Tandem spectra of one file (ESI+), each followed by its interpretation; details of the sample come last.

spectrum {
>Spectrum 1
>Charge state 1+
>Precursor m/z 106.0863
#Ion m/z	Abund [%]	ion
106.086	100	precursor
58.066	90	C3H8N+
88.076	26	C4H10NO+
89.084	14
70.066	14	C4H8N+
97.008	4
}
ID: Likely formula C4H11NO2 ([M+H]+, ion C4H12NO2+). Confidence 0.89. Eluted at 0.4 min.
Chance of each structure for C4H11NO2 [M+H]+: 0.13 N-ethyl-2-hydroxyethanamine oxide, CC[NH+]([O-])CCO | 0.09 2-hydroxy-N,N-dimethylethanamine oxide, C[N+](C)([O-])CCO | 0.78 other

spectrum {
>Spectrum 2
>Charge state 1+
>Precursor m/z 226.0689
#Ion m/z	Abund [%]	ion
226.069	100	precursor
148.037	34	C6H7NNaO2+
83.011	8	C2H4NaO2+
110.072	7
84.081	5	C5H10N+
127.973	4
54.037	3
}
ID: Composition C8H13NNaO5+; not identified further. Another ion of the same compound would help confirm this. Confidence 0.96. Eluted at 0.4 min.

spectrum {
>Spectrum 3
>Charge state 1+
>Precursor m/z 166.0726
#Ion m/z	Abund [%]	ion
166.073	100	precursor
124.051	4	C5H6N3O+
149.046	4	C6H5N4O+
148.039	3	C6H4N4O+•
142.061	2
84.960	2
92.901	1
}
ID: Likely formula C6H7N5O ([M+H]+, ion C6H8N5O+). Confidence 0.94. Eluted at 0.4 min.
Chance of each structure for C6H7N5O [M+H]+: 0.31 7-MeG, Cn1cnc2nc(N)nc(O)c21 | 0.09 9-Methylguanine, Cn1cnc2c(O)nc(N)nc21 | 0.06 2-amino-6,7-dihydro-3H-pteridin-4-one, Nc1nc2c(c(=O)[nH]1)=NCCN=2 | 0.54 other

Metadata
Organism: Pseudomonas psychrophila
Acquired on: Q Exactive
Preparation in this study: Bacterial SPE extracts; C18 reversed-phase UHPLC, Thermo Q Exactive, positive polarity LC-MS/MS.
Run details: method: C18 RP, positive, Q Exactive
Dataset: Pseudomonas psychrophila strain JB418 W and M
Keywords: bacteria, cheese culture
Accession: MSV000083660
